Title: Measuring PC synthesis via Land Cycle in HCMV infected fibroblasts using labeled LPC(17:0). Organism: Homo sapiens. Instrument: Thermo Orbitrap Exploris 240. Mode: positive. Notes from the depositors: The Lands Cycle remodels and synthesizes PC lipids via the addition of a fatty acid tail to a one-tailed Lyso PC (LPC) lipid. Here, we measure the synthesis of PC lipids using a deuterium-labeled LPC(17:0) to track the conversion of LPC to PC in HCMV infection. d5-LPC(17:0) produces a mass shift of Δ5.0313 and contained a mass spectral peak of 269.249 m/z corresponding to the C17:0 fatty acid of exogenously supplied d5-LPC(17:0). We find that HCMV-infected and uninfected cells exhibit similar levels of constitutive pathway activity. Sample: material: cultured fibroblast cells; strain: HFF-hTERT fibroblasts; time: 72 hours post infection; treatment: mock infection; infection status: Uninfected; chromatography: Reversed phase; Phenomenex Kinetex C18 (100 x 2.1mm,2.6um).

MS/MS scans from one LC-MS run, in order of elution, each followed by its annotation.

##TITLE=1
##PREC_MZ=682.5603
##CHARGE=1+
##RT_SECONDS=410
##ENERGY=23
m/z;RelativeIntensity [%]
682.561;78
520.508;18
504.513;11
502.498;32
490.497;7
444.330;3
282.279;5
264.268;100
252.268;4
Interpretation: The ion is C40H76NO7+. Likely class: Sphingolipids.
Peak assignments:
  682.561: C40H76NO7+ (precursor)
  520.508: C34H66NO2+ (C6H10O5 lost)
  504.513: C34H66NO+ (C6H10O6 lost)
  502.498: C34H64NO+ (C6H12O6 lost)
  490.497: C33H64NO+ (C7H12O6 lost)
  282.279: C18H36NO+
  264.268: C18H34N+
  252.268: C17H34N+

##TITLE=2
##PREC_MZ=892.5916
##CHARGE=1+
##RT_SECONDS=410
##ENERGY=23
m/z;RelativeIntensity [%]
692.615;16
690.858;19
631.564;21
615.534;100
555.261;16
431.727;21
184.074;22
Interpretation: Best ion formula, uncertain: C46H87NO13P+. This ion alone may not settle the call.
Peak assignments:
  631.564: C41H75O4+
  615.534: C40H71O4+
  184.074: C5H15NO4P+

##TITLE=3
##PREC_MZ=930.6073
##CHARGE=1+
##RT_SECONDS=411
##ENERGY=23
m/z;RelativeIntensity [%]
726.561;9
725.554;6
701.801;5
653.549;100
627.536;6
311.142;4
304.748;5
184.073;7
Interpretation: PI 40:5, C49H85O13P, [M+NH4]+; phosphatidylinositol by its class-specific fragments.
Peak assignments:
  627.536: C41H71O4+
  311.142: C23H19O+

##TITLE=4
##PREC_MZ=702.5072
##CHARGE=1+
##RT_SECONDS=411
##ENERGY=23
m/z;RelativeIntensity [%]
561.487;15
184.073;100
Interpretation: The ion is C38H73NO8P+.
Peak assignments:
  561.487: C36H65O4+ (C2H8NO4P lost)
  184.073: C5H15NO4P+

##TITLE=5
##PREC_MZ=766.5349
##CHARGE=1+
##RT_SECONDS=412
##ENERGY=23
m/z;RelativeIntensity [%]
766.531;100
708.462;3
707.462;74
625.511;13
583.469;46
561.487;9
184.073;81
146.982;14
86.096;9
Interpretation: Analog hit: PC 34:1 | [M+Na]+ | delta -16.0313 | -CH4. Formula C41H78NO8P, [M+Na]+. The link is tentative.
Peak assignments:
  766.531: C41H78NNaO8P+ (precursor)
  707.462: C38H69NaO8P+ (C3H9N lost)
  561.487: C36H65O4+
  146.982: C2H5NaO4P+
  86.096: C5H12N+

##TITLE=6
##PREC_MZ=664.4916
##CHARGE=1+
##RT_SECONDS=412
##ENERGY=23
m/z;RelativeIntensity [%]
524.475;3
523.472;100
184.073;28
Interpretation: The ion is C35H71NO8P+. Likely class: Glycerophospholipids.
Peak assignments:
  523.472: C33H63O4+ (C2H8NO4P lost)
  184.073: C5H15NO4P+

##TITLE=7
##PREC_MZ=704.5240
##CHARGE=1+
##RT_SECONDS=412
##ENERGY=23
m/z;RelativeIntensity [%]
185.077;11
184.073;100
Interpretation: [M+H]+ of PC 30:1, C38H74NO8P.
Peak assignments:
  184.073: C5H15NO4P+

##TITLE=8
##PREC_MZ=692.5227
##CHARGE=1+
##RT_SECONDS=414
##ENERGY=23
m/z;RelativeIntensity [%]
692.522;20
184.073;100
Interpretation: phosphatidylcholine; PC 29:0; C37H74NO8P; [M+H]+. Only the total of carbons and double bonds is known.
Peak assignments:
  692.522: C37H75NO8P+ (precursor)
  184.073: C5H15NO4P+
